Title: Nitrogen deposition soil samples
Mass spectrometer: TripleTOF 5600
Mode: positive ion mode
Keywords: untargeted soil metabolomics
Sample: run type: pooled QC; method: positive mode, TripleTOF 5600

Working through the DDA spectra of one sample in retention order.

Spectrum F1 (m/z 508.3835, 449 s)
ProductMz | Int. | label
81.0706 | 5 | C6H9+
95.0835 | 6 | 
105.0674 | 6 | 
109.1047 | 7 | 
121.1015 | 5 | C9H13+
135.1162 | 3 | 
149.1314 | 3 | 
219.2122 | 4 | C16H27+
261.2517 | 18 | 
279.2525 | 5 | 
279.2714 | 12 | C19H35O+
325.2669 | 21 | 
325.2809 | 8 | 
381.2983 | 71 | C23H41O4+
399.2953 | 7 | 
399.3143 | 47 | C23H43O5+
473.3033 | 6 | 
473.3431 | 100 | C26H49O7+ (H2O + NH3 lost)
Assignment: Ion C26H54NO8+, likely [M+NH4]+ of C26H50O8; structure open. Likely class: Glycerolipids. Confidence 0.94.
Chance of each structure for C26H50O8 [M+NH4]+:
bis(2,3-dihydroxypropyl) icosanedioate, O=C(CCCCCCCCCCCCCCCCCCC(=O)OCC(O)CO)OCC(O)CO: 44%
O=C(CCCCCCCCCCCCCCCCCCC(=O)OC(CO)CO)OC(CO)CO (in silico): 6%
bis(2,3-dihydroxypropyl) 2-ethyloctadecanedioate, CCC(CCCCCCCCCCCCCCCC(=O)OCC(O)CO)C(=O)OCC(O)CO: 3%
none of these: 47%

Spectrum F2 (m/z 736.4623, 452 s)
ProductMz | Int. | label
147.1146 | 7 | 
243.1767 | 5 | C17H23O+
269.1866 | 6 | 
311.2326 | 6 | 
320.2546 | 4 | 
346.2840 | 5 | 
352.1250 | 9 | C13H22NO10+
365.2815 | 4 | C26H37O+
419.3329 | 50 | 
437.3385 | 13 | C30H45O2+
439.2688 | 5 | C24H39O7+
479.3525 | 36 | C32H47O3+
539.3499 | 5 | C26H51O11+
539.3775 | 11 | 
599.3860 | 44 | C32H55O10+
659.4187 | 28 | C38H59O9+ (C2H7NO2 lost)
659.4648 | 10 | 
736.4595 | 100 | C40H66NO11+ (precursor)
Assignment: Ion C40H66NO11+, likely [M+NH4]+ of C40H62O11; structure open. Confidence 0.93.

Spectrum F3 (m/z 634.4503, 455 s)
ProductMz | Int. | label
85.1024 | 3 | C6H13+
87.0442 | 4 | C4H7O2+
89.0616 | 11 | C4H9O2+
133.0870 | 9 | C6H13O3+
147.0771 | 3 | 
165.0897 | 3 | C10H13O2+
177.1126 | 5 | C8H17O4+
211.1391 | 4 | 
221.1388 | 4 | C10H21O5+
247.2092 | 9 | C17H27O+
291.2318 | 15 | C19H31O2+
317.2422 | 3 | 
335.2528 | 6 | 
529.3625 | 3 | 
573.4120 | 5 | 
617.4302 | 35 | C33H61O10+ (NH3 lost)
617.4611 | 3 | 
634.4495 | 100 | C33H64NO10+ (precursor)
Assignment: Formula C33H60O10, ion [M+NH4]+. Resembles Nonoxynol-9 (CCCCCCCCCc1ccc(OCCOCCOCCOCCOCCOCCOCCOCCOCCO)cc1) but not peak for peak; possibly an isomer. Compound class: Benzenoids > Phenol ethers.

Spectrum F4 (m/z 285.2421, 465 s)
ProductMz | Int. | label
41.0453 | 17 | 
55.0550 | 29 | C4H7+
57.0724 | 58 | 
67.0572 | 16 | 
69.0714 | 19 | C5H9+
81.0702 | 66 | C6H9+
83.0853 | 24 | C6H11+
85.0672 | 61 | 
89.0633 | 25 | 
91.0582 | 16 | 
95.0845 | 100 | C7H11+
97.1029 | 49 | C7H13+
107.0864 | 21 | C8H11+
109.1001 | 21 | C8H13+
133.1025 | 31 | C10H13+
135.1242 | 15 | 
165.0702 | 34 | 
253.2135 | 42 | 
Assignment: Ion formula C17H33O3+; adduct and structure open. Confidence 0.92.

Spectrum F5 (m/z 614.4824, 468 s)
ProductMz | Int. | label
45.0347 | 3 | C2H5O+
71.0864 | 3 | C5H11+
89.0619 | 10 | 
127.1461 | 4 | 
133.0853 | 13 | C6H13O3+
163.0781 | 3 | 
177.1097 | 4 | 
221.1399 | 4 | C10H21O5+
227.1984 | 8 | 
271.2638 | 9 | C17H35O2+
315.2889 | 3 | C19H39O3+
321.2393 | 2 | 
337.2679 | 15 | 
337.2892 | 2 | C25H37+
415.2543 | 12 | C18H39O10+
415.2691 | 4 | 
597.4554 | 36 | C31H65O10+ (NH3 lost)
614.4791 | 100 | C31H68NO10+ (precursor)
Assignment: Ion C31H68NO10+, likely [M+NH4]+ of C31H64O10; structure open. Likely class: Organooxygen compounds. Confidence 0.95.
Chance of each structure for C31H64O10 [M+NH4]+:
CCCCCCCCCCCCCOCCOCCOCCOCCOCCOCCOCCOCCOCCO: 27%
CC(C)CCCCCCCCCCOCCOCCOCCOCCOCCOCCOCCOCCOCCO: 8%
none of these: 65%

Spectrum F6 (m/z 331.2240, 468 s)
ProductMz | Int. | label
57.0402 | 9 | 
69.0683 | 8 | C5H9+
80.0524 | 18 | 
95.0885 | 17 | 
98.9851 | 25 | 
105.0719 | 10 | C8H9+
106.0739 | 16 | 
107.0514 | 16 | 
115.0587 | 18 | 
119.0893 | 11 | 
121.0663 | 25 | C8H9O+
133.0645 | 28 | 
134.0677 | 11 | 
135.0831 | 8 | 
146.0755 | 12 | 
164.0753 | 9 | 
176.9974 | 9 | 
331.2229 | 100 | C19H32NaO3+ (precursor)
Assignment: Ion formula C19H32NaO3+; adduct and structure open. This ion alone may not settle the call. Confidence 0.97.

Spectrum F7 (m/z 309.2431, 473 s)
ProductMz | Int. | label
67.0560 | 42 | C5H7+
79.0576 | 62 | 
81.0350 | 100 | C5H5O+
81.0704 | 41 | C6H9+
83.0505 | 28 | C5H7O+
91.0538 | 39 | C7H7+
93.0706 | 86 | C7H9+
95.0508 | 45 | C6H7O+
105.0701 | 54 | C8H9+
107.0854 | 31 | C8H11+
119.0860 | 31 | C9H11+
125.0978 | 30 | C8H13O+
133.1041 | 31 | 
135.1146 | 32 | 
147.1197 | 27 | 
151.1113 | 57 | C10H15O+
161.1334 | 26 | C12H17+
277.2142 | 77 | C18H29O2+ (CH4O lost)
Assignment: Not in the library, but it fragments like FA 18:3;O offset by +14.0157 = +CH2. (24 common, 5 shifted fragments) That gives C19H32O3 ([M+H]+). Treat the relationship as a lead only.

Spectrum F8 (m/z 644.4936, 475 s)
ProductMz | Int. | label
71.0889 | 1 | 
85.1000 | 2 | C6H13+
89.0603 | 12 | C4H9O2+
133.0855 | 11 | C6H13O3+
177.1128 | 3 | C8H17O4+
203.1475 | 3 | 
257.2423 | 10 | 
301.2704 | 4 | 
347.2756 | 3 | C26H35+
619.4357 | 5 | 
627.4684 | 35 | C32H67O11+ (NH3 lost)
644.4962 | 100 | C32H70NO11+ (precursor)
Assignment: Ion C32H70NO11+, likely [M+NH4]+ of C32H66O11; structure open. Likely class: Organooxygen compounds. Confidence 0.92.
Chance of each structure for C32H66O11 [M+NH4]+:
CCCCCCCCCCCCOCCOCCOCCOCCOCCOCCOCCOCCOCCOCCO: 51%
none of these: 49%

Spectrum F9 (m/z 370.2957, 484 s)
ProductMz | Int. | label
67.0562 | 20 | C5H7+
73.0463 | 21 | 
77.0431 | 21 | 
79.0563 | 32 | C6H7+
81.0700 | 37 | C6H9+
93.0709 | 40 | C7H9+
95.0862 | 30 | C7H11+
107.0863 | 45 | C8H11+
109.1024 | 36 | C8H13+
119.0871 | 43 | C9H11+
121.0641 | 23 | C8H9O+
121.0991 | 28 | 
131.0842 | 24 | C10H11+
135.1174 | 16 | C10H15+
149.1283 | 17 | 
163.1479 | 20 | C12H19+
187.1353 | 19 | C10H19O3+
261.2202 | 100 | C18H29O+
Assignment: Ion formula C21H40NO4+; adduct and structure open. Confidence 0.98.

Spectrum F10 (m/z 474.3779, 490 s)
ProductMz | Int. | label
81.0703 | 6 | C6H9+
83.0855 | 5 | C6H11+
87.0450 | 5 | C4H7O2+
105.0704 | 4 | C8H9+
159.1237 | 3 | 
189.1604 | 7 | 
236.1504 | 85 | C10H22NO5+
261.1459 | 4 | 
411.3156 | 8 | C24H43O5+ (C2H9NO lost)
439.3239 | 5 | 
439.3454 | 24 | C26H47O5+ (H2O + NH3 lost)
456.3450 | 10 | 
456.3709 | 44 | C26H50NO5+ (H2O lost)
474.3821 | 100 | C26H52NO6+ (precursor)
Assignment: Tentative composition C26H52NO6+. Confidence 0.60.

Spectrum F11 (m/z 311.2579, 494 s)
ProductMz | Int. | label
43.0575 | 37 | 
55.0572 | 45 | 
67.0563 | 61 | C5H7+
69.0719 | 76 | C5H9+
81.0719 | 89 | C6H9+
83.0873 | 48 | C6H11+
93.0714 | 56 | C7H9+
95.0866 | 79 | C7H11+
97.0646 | 30 | C6H9O+
107.0848 | 55 | C8H11+
109.1017 | 31 | C8H13+
121.1022 | 68 | C9H13+
135.1175 | 45 | C10H15+
141.1268 | 50 | C9H17O+
183.1381 | 74 | C11H19O2+
251.2386 | 51 | C17H31O+ (C2H4O2 lost)
279.2320 | 80 | C18H31O2+ (CH4O lost)
311.2553 | 100 | C19H35O3+ (precursor)
Assignment: Ion formula C19H35O3+; adduct and structure open. Confidence 1.00.

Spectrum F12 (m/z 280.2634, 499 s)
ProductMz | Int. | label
55.0566 | 28 | 
67.0556 | 64 | C5H7+
69.0712 | 63 | C5H9+
79.0550 | 34 | C6H7+
81.0705 | 100 | C6H9+
83.0862 | 46 | C6H11+
91.0546 | 35 | C7H7+
93.0700 | 37 | C7H9+
95.0855 | 98 | C7H11+
97.1013 | 27 | C7H13+
105.0696 | 28 | C8H9+
107.0851 | 24 | C8H11+
109.1009 | 49 | C8H13+
119.0852 | 25 | C9H11+
121.1009 | 23 | C9H13+
133.1005 | 25 | C10H13+
245.2259 | 28 | C18H29+ (H2O + NH3 lost)
263.2362 | 32 | C18H31O+ (NH3 lost)
Assignment: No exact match. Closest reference: FA 18:1 amide ([M+H]+ 282.2791), shifted by -2.0157 (-H2). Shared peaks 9, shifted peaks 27. Likely C18H33NO, observed as [M+H]+. Most simply two fewer hydrogens (one more ring or double bond), position undetermined. The scaffold is a hypothesis.

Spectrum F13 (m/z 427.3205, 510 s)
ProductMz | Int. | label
69.0700 | 10 | C5H9+
81.0714 | 8 | C6H9+
95.0861 | 11 | C7H11+
107.0882 | 8 | 
109.1011 | 7 | C8H13+
125.1335 | 8 | C9H17+
135.1159 | 9 | C10H15+
145.1031 | 7 | C11H13+
173.0999 | 7 | 
185.1299 | 7 | 
267.1736 | 12 | C19H23O+
284.1802 | 9 | 
307.3157 | 7 | 
315.2275 | 12 | 
335.2992 | 7 | C22H39O2+ (C6H4O lost)
353.3085 | 7 | 
409.3107 | 36 | C28H41O2+ (H2O lost)
427.3230 | 100 | C28H43O3+ (precursor)
Assignment: Ion formula C28H43O3+; adduct and structure open. Confidence 1.00.

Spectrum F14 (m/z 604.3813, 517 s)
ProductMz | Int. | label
87.0464 | 7 | 
105.0737 | 4 | 
121.0672 | 6 | 
163.0768 | 8 | C10H11O2+
177.1268 | 74 | C12H17O+
207.1016 | 77 | C12H15O3+
219.1379 | 17 | C14H19O2+
263.1682 | 100 | 
305.2446 | 13 | 
327.2872 | 40 | C20H39O3+
334.2338 | 10 | 
337.2832 | 6 | 
475.2243 | 44 | 
551.4060 | 34 | 
569.3925 | 15 | 
586.4374 | 8 | 
587.3271 | 8 | 
604.3865 | 65 | C34H54NO8+ (precursor)
Assignment: Ion formula C34H54NO8+; adduct and structure open. Likely class: Benzene and substituted derivatives. Confidence 0.98.

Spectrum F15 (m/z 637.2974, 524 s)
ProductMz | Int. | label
256.2650 | 2 | 
257.2685 | 3 | 
258.2704 | 5 | 
503.2401 | 3 | 
513.2203 | 2 | 
529.2494 | 2 | 
535.2728 | 6 | C33H35N4O3+
545.2517 | 65 | C34H33N4O3+ (C3H8O3 lost)
563.2608 | 3 | 
573.2505 | 17 | C35H33N4O4+ (C2H8O2 lost)
605.2739 | 36 | C36H37N4O5+ (CH4O lost)
637.2987 | 100 | C37H41N4O6+ (precursor)
Assignment: Ion C37H41N4O6+, likely [M+H]+ of C37H40N4O6; structure open. Likely class: Tetrapyrroles and derivatives. Confidence 0.96.
Chance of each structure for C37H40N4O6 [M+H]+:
C=Cc1c(C)c2cc3nc(c(CC(=O)OC)c4nc(cc5[nH]c(cc1[nH]2)c(C)c5CC)C(C)=C4C(=O)OC)C(=CCC(=O)OC)C3C: 26%
C=Cc1c(C)c2cc3nc(c(CCC(=O)OC)c4nc(cc5[nH]c(cc1[nH]2)c(C)c5CC)C(C)=C4C(=O)OC)C(CCC(=O)O)=C3C: 3%
none of these: 71%

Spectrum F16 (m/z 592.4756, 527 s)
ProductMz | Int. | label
81.0732 | 7 | 
95.0878 | 11 | 
109.1005 | 9 | C8H13+
123.1152 | 8 | 
125.1278 | 4 | 
135.1201 | 7 | 
275.2724 | 5 | C20H35+
282.2758 | 5 | 
283.2878 | 7 | 
338.2003 | 6 | 
341.1876 | 4 | 
341.2084 | 10 | 
349.3470 | 8 | 
359.3709 | 21 | 
377.3835 | 44 | 
395.3878 | 100 | C26H51O2+
395.4222 | 4 | C27H55O+
413.3931 | 17 | 
Assignment: Ion C32H66NO8+, likely [M+NH4]+ of C32H62O8; structure open. Confidence 0.95.
Chance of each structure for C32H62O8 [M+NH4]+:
1-(O-Glucopyranosyl)-3-keto-25R-hexacosanol, CC(O)CCCCCCCCCCCCCCCCCCCCCC(=O)CCOC1OC(CO)C(O)C(O)C1O: 20%
none of these: 80%

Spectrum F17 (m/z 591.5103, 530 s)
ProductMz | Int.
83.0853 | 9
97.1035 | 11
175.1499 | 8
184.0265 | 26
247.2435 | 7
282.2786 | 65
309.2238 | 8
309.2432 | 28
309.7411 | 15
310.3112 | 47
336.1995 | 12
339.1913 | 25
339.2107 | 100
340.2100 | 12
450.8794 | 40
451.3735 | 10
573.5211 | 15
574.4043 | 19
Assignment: No annotation.

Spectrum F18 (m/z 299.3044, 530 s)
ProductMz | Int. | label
55.0562 | 40 | C4H7+
57.0716 | 34 | C4H9+
69.0714 | 73 | C5H9+
79.0550 | 20 | C6H7+
81.0707 | 33 | C6H9+
83.0863 | 56 | C6H11+
93.0712 | 23 | C7H9+
95.0860 | 39 | C7H11+
97.1014 | 44 | C7H13+
100.0763 | 22 | C5H10NO+
107.0849 | 20 | C8H11+
109.1004 | 21 | C8H13+
111.0812 | 20 | C7H11O+
121.1009 | 32 | C9H13+
135.1170 | 27 | C10H15+
247.2443 | 43 | 
265.2506 | 49 | 
282.2789 | 100 | C18H36NO+ (NH3 lost)
Assignment: Ion C18H39N2O+, likely [M+H]+ of C18H38N2O; structure open. Likely class: Fatty Acyls. Confidence 0.92.

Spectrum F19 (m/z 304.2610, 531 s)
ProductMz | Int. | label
65.0388 | 2 | C5H5+
67.0563 | 5 | C5H7+
69.0718 | 10 | C5H9+
72.0452 | 2 | C3H6NO+
77.0404 | 8 | C6H5+
79.0545 | 10 | C6H7+
81.0729 | 7 | 
83.0855 | 8 | C6H11+
86.0613 | 3 | C4H8NO+
91.0560 | 19 | C7H7+
93.0724 | 8 | 
95.0871 | 8 | C7H11+
105.0717 | 4 | C8H9+
107.0867 | 4 | C8H11+
109.1020 | 3 | C8H13+
212.2320 | 2 | 
240.2792 | 4 | 
304.2586 | 100 | C18H35NNaO+ (precursor)
Assignment: Ion formula C18H35NNaO+; adduct and structure open. This ion alone may not settle the call. Confidence 0.97.

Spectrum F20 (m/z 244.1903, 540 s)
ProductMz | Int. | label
41.0423 | 35 | 
55.0573 | 68 | 
67.0555 | 48 | C5H7+
69.0710 | 49 | C5H9+
72.0452 | 59 | 
79.0552 | 91 | C6H7+
81.0706 | 75 | C6H9+
83.0850 | 100 | C6H11+
91.0554 | 68 | C7H7+
93.0684 | 75 | C7H9+
95.0867 | 86 | C7H11+
97.1017 | 52 | C7H13+
107.0869 | 33 | C8H11+
111.0862 | 38 | 
121.0995 | 68 | 
163.1456 | 30 | 
181.1577 | 36 | C12H21O+ (CH5NO2 lost)
227.1596 | 46 | 
Assignment: Ion formula C13H26NO3+; adduct and structure open. Confidence 0.99.

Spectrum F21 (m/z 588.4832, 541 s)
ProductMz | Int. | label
81.0712 | 6 | C6H9+
189.1615 | 5 | 
207.1742 | 8 | C14H23O+
225.1908 | 7 | 
264.2636 | 10 | 
264.2752 | 8 | 
265.2533 | 14 | C18H33O+
270.2820 | 6 | C17H36NO+
271.2753 | 5 | 
271.2863 | 12 | 
280.2625 | 5 | C18H34NO+
282.2750 | 20 | 
294.2086 | 8 | C17H28NO3+
300.2838 | 11 | 
534.4550 | 6 | C33H60NO4+ (3 H2O lost)
552.4637 | 61 | C33H62NO5+ (2 H2O lost)
552.5038 | 5 | 
570.4724 | 100 | C33H64NO6+ (H2O lost)
Assignment: Ion C33H66NO7+, likely [M+H]+ of C33H65NO7; structure open. Confidence 0.94.

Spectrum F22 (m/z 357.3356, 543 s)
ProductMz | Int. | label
57.0723 | 52 | 
69.0717 | 65 | C5H9+
71.0876 | 63 | C5H11+
81.0718 | 70 | C6H9+
83.0863 | 100 | C6H11+
93.0716 | 46 | C7H9+
95.0860 | 62 | C7H11+
97.0658 | 52 | C6H9O+
97.1035 | 58 | 
107.0871 | 45 | C8H11+
109.1017 | 67 | C8H13+
121.1026 | 63 | C9H13+
135.1170 | 84 | C10H15+
149.1340 | 78 | C11H17+
163.1494 | 57 | C12H19+
177.1651 | 59 | C13H21+
303.3073 | 73 | C22H39+ (3 H2O lost)
321.3150 | 70 | C22H41O+ (2 H2O lost)
Assignment: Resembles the [M+H]+ spectrum of 16-hydroxypalmitic acid (O=C(O)CCCCCCCCCCCCCCCO, m/z 273.2424); the precursor differs by +C6H12. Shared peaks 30, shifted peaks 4. Formula C22H44O3, [M+H]+. Likely change: C6H12 more (longer chain). The link is tentative.

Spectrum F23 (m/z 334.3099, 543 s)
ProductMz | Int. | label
67.0553 | 100 | C5H7+
79.0556 | 57 | C6H7+
81.0703 | 97 | C6H9+
93.0738 | 33 | 
95.0852 | 100 | C7H11+
107.0833 | 20 | 
109.0984 | 84 | 
119.0841 | 21 | C9H11+
121.1008 | 24 | C9H13+
123.1180 | 35 | C9H15+
133.1010 | 40 | C10H13+
137.1021 | 17 | 
145.0976 | 18 | 
149.1351 | 30 | 
163.1559 | 25 | 
233.2168 | 30 | 
317.2653 | 48 | 
317.2892 | 44 | 
Assignment: Ion formula C22H40NO+; adduct and structure open. Confidence 1.00.

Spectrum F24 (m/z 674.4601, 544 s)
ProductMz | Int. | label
93.0738 | 2 | 
135.1210 | 1 | 
136.0624 | 23 | C4H10NO4+
358.3112 | 13 | 
367.3001 | 1 | 
384.3132 | 2 | 
384.3372 | 5 | 
521.3770 | 1 | C29H54NaO6+
521.4041 | 11 | 
549.4263 | 2 | C35H58NaO3+
621.4728 | 9 | C37H65O7+ (NNaO lost)
638.5659 | 8 | 
639.4888 | 3 | 
639.5460 | 11 | 
639.5937 | 14 | 
674.4562 | 100 | C37H65NNaO8+ (precursor)
Assignment: Ion formula C37H65NNaO8+; adduct and structure open. This ion alone may not settle the call. Confidence 0.93.

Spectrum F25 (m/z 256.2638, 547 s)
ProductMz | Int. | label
41.0443 | 5 | 
43.0584 | 10 | 
57.0387 | 1 | 
57.0701 | 5 | C4H9+
69.0719 | 3 | C5H9+
71.0509 | 6 | C4H7O+
74.0607 | 1 | C3H8NO+
74.0658 | 3 | 
77.0380 | 1 | 
81.0695 | 2 | C6H9+
86.0599 | 1 | C4H8NO+
88.0768 | 20 | C4H10NO+
89.0607 | 2 | 
102.0911 | 14 | C5H12NO+
239.1620 | 13 | 
256.2633 | 100 | C16H34NO+ (precursor)
Assignment: Ion C16H34NO+, likely [M+H]+ of C16H33NO; structure open. Confidence 0.96.
Chance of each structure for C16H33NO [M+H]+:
4-Dodecylmorpholine, CCCCCCCCCCCCN1CCOCC1: 36%
Palmitamide, CCCCCCCCCCCCCCCC(N)=O: 12%
none of these: 52%

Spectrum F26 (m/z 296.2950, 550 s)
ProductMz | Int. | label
55.0552 | 50 | C4H7+
57.0713 | 37 | C4H9+
67.0562 | 30 | C5H7+
69.0708 | 100 | C5H9+
79.0554 | 30 | C6H7+
81.0703 | 43 | C6H9+
83.0863 | 91 | C6H11+
93.0714 | 39 | C7H9+
95.0861 | 39 | C7H11+
97.0652 | 32 | C6H9O+
97.1022 | 61 | C7H13+
107.0864 | 29 | C8H11+
109.1011 | 22 | C8H13+
121.1012 | 32 | C9H13+
133.0849 | 23 | 
135.1156 | 44 | C10H15+
261.2585 | 48 | C19H33+ (H2O + NH3 lost)
279.2698 | 32 | C19H35O+ (NH3 lost)
Assignment: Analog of FA 18:1 amide; mass difference +14.0157, +CH2. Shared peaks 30, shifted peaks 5. Ion C19H38NO+, neutral C19H37NO. Suggests one more CH2 (methylated form or homolog). Treat the relationship as a lead only.

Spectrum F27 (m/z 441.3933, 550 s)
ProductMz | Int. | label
57.0717 | 3 | C4H9+
69.0723 | 6 | 
71.0865 | 5 | C5H11+
81.0714 | 4 | C6H9+
83.0874 | 6 | C6H11+
85.1025 | 3 | C6H13+
95.0851 | 6 | C7H11+
97.1016 | 7 | C7H13+
109.1021 | 4 | C8H13+
121.1032 | 4 | C9H13+
135.1174 | 4 | C10H15+
149.1310 | 4 | 
167.1431 | 3 | C11H19O+
205.1963 | 4 | C15H25+
331.3237 | 5 | C20H43O3+
349.3467 | 10 | C24H45O+ (C3H8O3 lost)
423.3860 | 13 | C27H51O3+ (H2O lost)
441.3905 | 100 | C27H53O4+ (precursor)
Assignment: Ion formula C27H53O4+; adduct and structure open. Likely class: Glycerolipids. Confidence 0.99.

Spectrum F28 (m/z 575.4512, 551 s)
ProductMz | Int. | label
95.0876 | 9 | C7H11+
109.1049 | 8 | 
149.1310 | 8 | 
159.1146 | 15 | 
181.1573 | 6 | C12H21O+
363.3481 | 9 | 
391.3437 | 5 | C22H47O5+
391.3568 | 9 | 
409.3625 | 22 | 
465.3931 | 55 | C29H53O4+
465.4155 | 13 | 
466.3795 | 10 | 
483.3819 | 20 | 
483.4129 | 41 | 
539.4286 | 7 | C32H59O6+ (2 H2O lost)
540.3936 | 7 | 
557.4420 | 100 | C32H61O7+ (H2O lost)
575.4545 | 61 | C32H63O8+ (precursor)
Assignment: Ion formula C32H63O8+; adduct and structure open. This ion alone may not settle the call. Confidence 0.95.

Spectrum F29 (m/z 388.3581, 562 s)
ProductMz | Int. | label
71.0861 | 3 | 
73.0463 | 5 | 
80.0481 | 10 | C5H6N+
83.0487 | 12 | C5H7O+
94.0649 | 38 | C6H8N+
101.0591 | 14 | 
111.0434 | 25 | 
129.0522 | 47 | 
259.1904 | 5 | 
266.9964 | 4 | 
284.2998 | 10 | 
304.2659 | 100 | C20H34NO+ (C6H12 lost)
346.3121 | 63 | C23H40NO+ (C3H6 lost)
388.3541 | 66 | C26H46NO+ (precursor)
Assignment: Ion C26H46NO+, likely [M+H]+ of C26H45NO; structure open. Likely class: Benzene and substituted derivatives. Confidence 0.90.
Chance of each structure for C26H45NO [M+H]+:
N-[2,6-di(propan-2-yl)phenyl]tetradecanamide, CCCCCCCCCCCCCC(=O)Nc1c(C(C)C)cccc1C(C)C: 35%
none of these: 65%
